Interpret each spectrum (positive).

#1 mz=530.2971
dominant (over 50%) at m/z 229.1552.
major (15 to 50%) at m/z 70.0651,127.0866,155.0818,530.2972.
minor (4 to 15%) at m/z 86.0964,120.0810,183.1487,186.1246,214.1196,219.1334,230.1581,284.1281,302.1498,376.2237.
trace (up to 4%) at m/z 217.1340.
Likely formula C27H39N5O6 ([M+H]+, ion C27H40N5O6+). Class: Polypeptides. Elutes at 5.2 min.
Assigned peaks: 70.0651: C4H8N+; 86.0964: C5H12N+; 127.0866: C6H11N2O+; 155.0818: C7H11N2O2+; 219.1334: C9H19N2O4+; 229.1552: C11H21N2O3+; 284.1281: C17H18NO3+; 302.1498: C16H20N3O3+; 530.2972: C27H40N5O6+ precursor
Candidates for C27H39N5O6 [M+H]+, with the chance of each: CCC(C)C(NC(=O)C1CCCN1C(=O)C(Cc1ccccc1)NC(=O)C1CCCN1C(=O)CN)C(=O)O (0.49); CC(C)CC(NC(=O)C1CCCN1C(=O)C(Cc1ccccc1)NC(=O)C1CCCN1C(=O)CN)C(=O)O (0.21); other (0.30)

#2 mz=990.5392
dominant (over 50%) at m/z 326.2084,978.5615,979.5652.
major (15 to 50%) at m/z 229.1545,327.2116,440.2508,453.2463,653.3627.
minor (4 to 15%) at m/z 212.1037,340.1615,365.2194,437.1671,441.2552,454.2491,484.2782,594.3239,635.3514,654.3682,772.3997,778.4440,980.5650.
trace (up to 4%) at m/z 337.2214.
Unassigned. Elutes at 5.2 min.

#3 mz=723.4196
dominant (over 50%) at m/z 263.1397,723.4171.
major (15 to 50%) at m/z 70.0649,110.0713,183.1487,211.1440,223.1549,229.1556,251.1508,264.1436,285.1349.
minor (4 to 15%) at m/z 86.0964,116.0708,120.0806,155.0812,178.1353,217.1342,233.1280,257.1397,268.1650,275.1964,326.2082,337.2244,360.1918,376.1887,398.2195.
Likely formula C37H54N8O7 ([M+H]+, ion C37H55N8O7+). Elutes at 5.2 min.
Assigned peaks: 70.0649: C4H8N+; 86.0964: C5H12N+; 110.0713: C5H8N3+; 116.0708: C5H10NO2+; 155.0812: C7H11N2O2+; 211.1440: C11H19N2O2+; 217.1342: C13H17N2O+; 223.1549: C11H19N4O+; 233.1280: C13H17N2O2+; 251.1508: C12H19N4O2+; 257.1397: C14H17N4O+; 263.1397: C14H19N2O3+; 268.1650: C13H22N3O3+; 285.1349: C15H17N4O2+; 723.4171: C37H55N8O7+ precursor

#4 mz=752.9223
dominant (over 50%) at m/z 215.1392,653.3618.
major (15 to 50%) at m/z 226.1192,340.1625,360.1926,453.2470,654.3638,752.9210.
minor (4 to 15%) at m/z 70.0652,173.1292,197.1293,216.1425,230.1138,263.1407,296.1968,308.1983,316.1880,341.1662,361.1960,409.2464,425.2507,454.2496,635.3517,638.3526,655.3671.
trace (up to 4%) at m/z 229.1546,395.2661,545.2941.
Not annotated. Elutes at 5.3 min.

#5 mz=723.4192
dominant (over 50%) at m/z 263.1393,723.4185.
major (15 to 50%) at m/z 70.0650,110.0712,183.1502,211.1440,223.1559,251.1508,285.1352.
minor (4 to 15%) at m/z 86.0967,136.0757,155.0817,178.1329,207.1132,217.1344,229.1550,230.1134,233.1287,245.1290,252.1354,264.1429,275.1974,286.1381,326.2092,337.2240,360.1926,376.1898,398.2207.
Likely formula C37H54N8O7 ([M+H]+, ion C37H55N8O7+). Elutes at 5.3 min.
Assigned peaks: 70.0650: C4H8N+; 86.0967: C5H12N+; 110.0712: C5H8N3+; 136.0757: C8H10NO+; 155.0817: C7H11N2O2+; 178.1329: C10H16N3+; 207.1132: C11H15N2O2+; 211.1440: C11H19N2O2+; 223.1559: C11H19N4O+; 229.1550: C11H21N2O3+; 233.1287: C13H17N2O2+; 245.1290: C14H17N2O2+; 251.1508: C12H19N4O2+; 263.1393: C14H19N2O3+; 285.1352: C15H17N4O2+; 326.2092: C17H24N7+; 337.2240: C17H29N4O3+; 376.1898: C24H26NO3+; 723.4185: C37H55N8O7+ precursor

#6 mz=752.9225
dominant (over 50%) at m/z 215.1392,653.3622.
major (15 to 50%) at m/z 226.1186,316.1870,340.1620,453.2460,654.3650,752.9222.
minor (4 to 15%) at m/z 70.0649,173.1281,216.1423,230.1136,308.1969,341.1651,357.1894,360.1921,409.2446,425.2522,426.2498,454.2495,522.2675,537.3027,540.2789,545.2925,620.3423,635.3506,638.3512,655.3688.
Not annotated. Elutes at 5.3 min.

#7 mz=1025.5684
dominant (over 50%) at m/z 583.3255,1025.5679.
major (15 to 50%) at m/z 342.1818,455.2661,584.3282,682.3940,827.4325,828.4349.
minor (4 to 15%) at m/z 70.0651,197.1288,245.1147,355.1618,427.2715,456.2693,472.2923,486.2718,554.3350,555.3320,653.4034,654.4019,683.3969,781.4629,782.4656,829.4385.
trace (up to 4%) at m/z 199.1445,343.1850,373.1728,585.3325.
Unassigned. Elutes at 5.4 min.

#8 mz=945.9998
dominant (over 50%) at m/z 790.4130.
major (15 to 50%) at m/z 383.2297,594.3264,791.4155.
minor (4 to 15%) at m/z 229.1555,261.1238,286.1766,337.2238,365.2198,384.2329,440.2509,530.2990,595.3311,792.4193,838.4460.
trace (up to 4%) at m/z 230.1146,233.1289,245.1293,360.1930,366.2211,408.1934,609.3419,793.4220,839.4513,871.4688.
Unknown. Elutes at 5.5 min.

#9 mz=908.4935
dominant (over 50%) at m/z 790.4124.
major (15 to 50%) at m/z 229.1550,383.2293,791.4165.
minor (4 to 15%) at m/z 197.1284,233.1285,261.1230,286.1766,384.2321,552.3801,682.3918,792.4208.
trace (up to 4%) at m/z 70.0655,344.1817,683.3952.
No annotation. Elutes at 5.5 min.

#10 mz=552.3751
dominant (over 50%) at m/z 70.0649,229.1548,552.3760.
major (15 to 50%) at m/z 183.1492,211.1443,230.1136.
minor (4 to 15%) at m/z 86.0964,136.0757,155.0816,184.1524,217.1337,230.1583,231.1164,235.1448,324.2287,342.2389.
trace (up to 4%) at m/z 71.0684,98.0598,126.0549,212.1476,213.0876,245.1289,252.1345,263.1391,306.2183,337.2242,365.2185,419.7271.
Likely formula C28H49N5O6 ([M+H]+, ion C28H50N5O6+). Class: Carboxylic acids and derivatives. Elutes at 5.5 min.
Assigned peaks: 70.0649: C4H8N+; 86.0964: C5H12N+; 98.0598: C5H8NO+; 126.0549: C6H8NO2+; 136.0757: C8H10NO+; 155.0816: C7H11N2O2+; 211.1443: C11H19N2O2+; 213.0876: C9H13N2O4+; 217.1337: C13H17N2O+; 229.1548: C11H21N2O3+; 230.1136: C9H16N3O4+; 235.1448: C13H19N2O2+; 245.1289: C14H17N2O2+; 263.1391: C14H19N2O3+; 324.2287: C17H30N3O3+; 342.2389: C17H32N3O4+; 552.3760: C28H50N5O6+ precursor
Candidates for C28H49N5O6 [M+H]+, with the chance of each: CC(C)CC(N)C(=O)N1CCCC1C(=O)NC(CC(C)C)C(=O)N1CCCC1C(=O)NC(CC(C)C)C(=O)O (0.23); CCC(C)C(N)C(=O)N1CCCC1C(=O)NC(C(=O)N1CCCC1C(=O)NC(C(=O)O)C(C)CC)C(C)CC (in silico) (0.08); other (0.69)

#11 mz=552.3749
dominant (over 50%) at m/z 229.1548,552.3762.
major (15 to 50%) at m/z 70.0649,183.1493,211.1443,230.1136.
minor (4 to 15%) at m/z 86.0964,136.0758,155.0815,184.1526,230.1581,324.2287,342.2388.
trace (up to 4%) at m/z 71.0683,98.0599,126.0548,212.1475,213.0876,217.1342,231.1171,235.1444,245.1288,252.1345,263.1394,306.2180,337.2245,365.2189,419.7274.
Likely formula C28H49N5O6 ([M+H]+, ion C28H50N5O6+). Elutes at 5.6 min.
Assigned peaks: 70.0649: C4H8N+; 86.0964: C5H12N+; 98.0599: C5H8NO+; 126.0548: C6H8NO2+; 136.0758: C8H10NO+; 155.0815: C7H11N2O2+; 211.1443: C11H19N2O2+; 217.1342: C13H17N2O+; 229.1548: C11H21N2O3+; 230.1136: C9H16N3O4+; 235.1444: C13H19N2O2+; 263.1394: C14H19N2O3+; 324.2287: C17H30N3O3+; 342.2388: C17H32N3O4+; 552.3762: C28H50N5O6+ precursor
Candidates for C28H49N5O6 [M+H]+, with the chance of each: CC(C)CC(N)C(=O)N1CCCC1C(=O)NC(CC(C)C)C(=O)N1CCCC1C(=O)NC(CC(C)C)C(=O)O (0.23); CCC(C)C(N)C(=O)N1CCCC1C(=O)NC(C(=O)N1CCCC1C(=O)NC(C(=O)O)C(C)CC)C(C)CC (in silico) (0.08); other (0.69)

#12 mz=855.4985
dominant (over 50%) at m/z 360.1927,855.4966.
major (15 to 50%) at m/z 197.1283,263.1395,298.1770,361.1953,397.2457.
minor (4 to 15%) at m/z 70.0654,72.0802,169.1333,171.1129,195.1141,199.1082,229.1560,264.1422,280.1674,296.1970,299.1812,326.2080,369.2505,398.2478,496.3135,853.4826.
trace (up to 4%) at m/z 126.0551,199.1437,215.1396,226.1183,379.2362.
Likely formula C43H66N8O10 ([M+H]+, ion C43H67N8O10+). Class: Polypeptides. Elutes at 5.6 min.
Assigned peaks: 70.0654: C4H8N+; 72.0802: C4H10N+; 169.1333: C9H17N2O+; 171.1129: C8H15N2O2+; 197.1283: C10H17N2O2+; 199.1082: C9H15N2O3+; 199.1437: C10H19N2O2+; 215.1396: C10H19N2O3+; 226.1183: C10H16N3O3+; 229.1560: C14H19N3+•; 263.1395: C14H19N2O3+; 296.1970: C15H26N3O3+; 496.3135: C24H42N5O6+; 855.4966: C43H67N8O10+ precursor
Candidates for C43H66N8O10 [M+H]+, with the chance of each: CC(C)C(NC(=O)C(NC(=O)C1CCCN1C(=O)C(N)C(C)O)C(C)C)C(=O)NC(C(=O)N1CCCC1C(=O)N1CCCC1C(=O)NC(Cc1ccccc1)C(=O)O)C(C)C (0.46); other (0.54)

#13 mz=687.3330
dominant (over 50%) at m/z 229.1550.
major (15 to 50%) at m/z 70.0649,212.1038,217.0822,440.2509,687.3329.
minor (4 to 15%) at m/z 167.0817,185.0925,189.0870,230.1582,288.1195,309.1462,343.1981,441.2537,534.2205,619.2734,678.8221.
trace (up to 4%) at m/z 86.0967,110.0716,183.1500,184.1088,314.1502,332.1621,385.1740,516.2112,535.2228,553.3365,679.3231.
Unknown. Elutes at 5.7 min.

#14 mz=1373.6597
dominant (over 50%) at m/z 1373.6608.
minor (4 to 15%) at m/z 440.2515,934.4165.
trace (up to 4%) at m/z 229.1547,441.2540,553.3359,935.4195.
No annotation. Elutes at 5.7 min.

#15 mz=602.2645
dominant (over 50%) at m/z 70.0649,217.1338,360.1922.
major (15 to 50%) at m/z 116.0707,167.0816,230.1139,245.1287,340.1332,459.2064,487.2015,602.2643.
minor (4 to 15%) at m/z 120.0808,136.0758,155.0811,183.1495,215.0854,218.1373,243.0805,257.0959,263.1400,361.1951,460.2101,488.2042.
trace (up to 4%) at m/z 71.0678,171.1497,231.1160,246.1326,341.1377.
Likely formula C29H39N5O7S ([M+H]+, ion C29H40N5O7S+). Class: Polypeptides. Elutes at 5.8 min.
Assigned peaks: 70.0649: C4H8N+; 116.0707: C5H10NO2+; 136.0758: C8H10NO+; 155.0811: C7H11N2O2+; 167.0816: C8H11N2O2+; 217.1338: C13H17N2O+; 230.1139: C9H16N3O4+; 245.1287: C14H17N2O2+; 459.2064: C23H31N4O4S+ (C6H9NO3 lost); 602.2643: C29H40N5O7S+ precursor
Candidates for C29H39N5O7S [M+H]+, with the chance of each: CSCCC(NC(=O)C1CCC(=O)N1)C(=O)N1CCCC1C(=O)NC(Cc1ccccc1)C(=O)N1CCCC1C(=O)O (in silico) (0.17); other (0.83)

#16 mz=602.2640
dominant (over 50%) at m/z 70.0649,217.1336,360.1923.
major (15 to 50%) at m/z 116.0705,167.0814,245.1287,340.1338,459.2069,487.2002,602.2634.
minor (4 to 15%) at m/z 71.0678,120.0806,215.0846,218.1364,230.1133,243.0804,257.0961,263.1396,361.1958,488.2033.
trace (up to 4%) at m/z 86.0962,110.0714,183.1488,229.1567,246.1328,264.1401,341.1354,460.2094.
Likely formula C29H39N5O7S ([M+H]+, ion C29H40N5O7S+). Elutes at 5.8 min.
Assigned peaks: 70.0649: C4H8N+; 116.0705: C5H10NO2+; 167.0814: C8H11N2O2+; 217.1336: C13H17N2O+; 230.1133: C9H16N3O4+; 245.1287: C14H17N2O2+; 263.1396: C14H19N2O3+; 487.2002: C24H31N4O5S+ (C5H9NO2 lost); 602.2634: C29H40N5O7S+ precursor
Candidates for C29H39N5O7S [M+H]+, with the chance of each: CSCCC(NC(=O)C1CCC(=O)N1)C(=O)N1CCCC1C(=O)NC(Cc1ccccc1)C(=O)N1CCCC1C(=O)O (in silico) (0.17); other (0.83)

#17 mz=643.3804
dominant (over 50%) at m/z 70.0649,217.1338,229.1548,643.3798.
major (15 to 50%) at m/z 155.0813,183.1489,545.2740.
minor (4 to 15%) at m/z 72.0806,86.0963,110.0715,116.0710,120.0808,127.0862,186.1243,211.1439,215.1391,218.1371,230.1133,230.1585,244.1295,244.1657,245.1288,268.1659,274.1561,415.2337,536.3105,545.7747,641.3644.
Likely formula C33H50N6O7 ([M+H]+, ion C33H51N6O7+). Elutes at 5.8 min.
Assigned peaks: 70.0649: C4H8N+; 72.0806: C4H10N+; 86.0963: C5H12N+; 110.0715: C5H8N3+; 116.0710: C5H10NO2+; 127.0862: C6H11N2O+; 155.0813: C7H11N2O2+; 186.1243: C8H16N3O2+; 211.1439: C11H19N2O2+; 215.1391: C10H19N2O3+; 217.1338: C13H17N2O+; 229.1548: C11H21N2O3+; 230.1133: C9H16N3O4+; 244.1295: C10H18N3O4+; 244.1657: C11H22N3O3+; 245.1288: C14H17N2O2+; 268.1659: C13H22N3O3+; 274.1561: C17H22O3+•; 415.2337: C22H31N4O4+; 536.3105: C31H42N3O5+ (C2H9N3O2 lost); 643.3798: C33H51N6O7+ precursor

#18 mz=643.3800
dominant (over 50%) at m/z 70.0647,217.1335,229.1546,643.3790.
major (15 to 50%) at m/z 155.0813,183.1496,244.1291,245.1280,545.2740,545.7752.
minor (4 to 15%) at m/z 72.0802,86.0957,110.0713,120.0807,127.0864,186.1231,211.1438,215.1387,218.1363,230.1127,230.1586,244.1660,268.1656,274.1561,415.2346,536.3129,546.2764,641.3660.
Likely formula C33H50N6O7 ([M+H]+, ion C33H51N6O7+). Elutes at 5.8 min.
Assigned peaks: 70.0647: C4H8N+; 72.0802: C4H10N+; 86.0957: C5H12N+; 110.0713: C5H8N3+; 127.0864: C6H11N2O+; 155.0813: C7H11N2O2+; 186.1231: C8H16N3O2+; 211.1438: C11H19N2O2+; 215.1387: C10H19N2O3+; 217.1335: C13H17N2O+; 229.1546: C11H21N2O3+; 230.1127: C9H16N3O4+; 244.1291: C10H18N3O4+; 244.1660: C11H22N3O3+; 245.1280: C14H17N2O2+; 268.1656: C13H22N3O3+; 274.1561: C17H22O3+•; 536.3129: C31H42N3O5+ (C2H9N3O2 lost); 643.3790: C33H51N6O7+ precursor

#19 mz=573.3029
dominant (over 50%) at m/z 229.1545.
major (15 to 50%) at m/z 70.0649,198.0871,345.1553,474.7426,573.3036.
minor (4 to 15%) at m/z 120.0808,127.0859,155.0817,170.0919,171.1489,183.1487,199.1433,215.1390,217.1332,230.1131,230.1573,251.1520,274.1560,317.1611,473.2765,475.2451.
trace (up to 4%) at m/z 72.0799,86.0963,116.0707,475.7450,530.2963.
Likely formula C28H40N6O7 ([M+H]+, ion C28H41N6O7+). Elutes at 5.9 min.
Assigned peaks: 70.0649: C4H8N+; 127.0859: C6H11N2O+; 155.0817: C7H11N2O2+; 170.0919: C7H12N3O2+; 171.1489: C9H19N2O+; 198.0871: C8H12N3O3+; 199.1433: C10H19N2O2+; 215.1390: C10H19N2O3+; 217.1332: C13H17N2O+; 229.1545: C11H21N2O3+; 230.1131: C9H16N3O4+; 317.1611: C16H21N4O3+; 345.1553: C17H21N4O4+; 573.3036: C28H41N6O7+ precursor

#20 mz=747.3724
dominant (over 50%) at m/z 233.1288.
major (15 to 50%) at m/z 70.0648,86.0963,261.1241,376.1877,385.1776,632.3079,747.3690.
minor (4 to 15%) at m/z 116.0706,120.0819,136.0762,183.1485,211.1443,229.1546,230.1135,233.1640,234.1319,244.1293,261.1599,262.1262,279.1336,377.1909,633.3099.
Likely formula C39H50N6O9 ([M+H]+, ion C39H51N6O9+). Elutes at 5.9 min.
Assigned peaks: 70.0648: C4H8N+; 86.0963: C5H12N+; 116.0706: C5H10NO2+; 136.0762: C8H10NO+; 211.1443: C11H19N2O2+; 229.1546: C11H21N2O3+; 230.1135: C9H16N3O4+; 233.1288: C13H17N2O2+; 233.1640: C14H21N2O+; 244.1293: C10H18N3O4+; 261.1241: C14H17N2O3+; 261.1599: C15H21N2O2+; 632.3079: C34H42N5O7+ (C5H9NO2 lost); 747.3690: C39H51N6O9+ precursor
Candidates for C39H50N6O9 [M+H]+, with the chance of each: CC(C)CC(NC(=O)C(Cc1ccccc1)NC(=O)C1CCC(=O)N1)C(=O)N1CCCC1C(=O)NC(Cc1ccc(O)cc1)C(=O)N1CCCC1C(=O)O (in silico) (0.16); other (0.84)

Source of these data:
Sample origin: Burkholderia
Mass spectrometer: impact
Extract: solid-phase extraction
Strain: Burkholderia cenocepacia K56-2
Medium: LB
Time: 24 h
Title: Burkholderia trimethoprim LB
MassIVE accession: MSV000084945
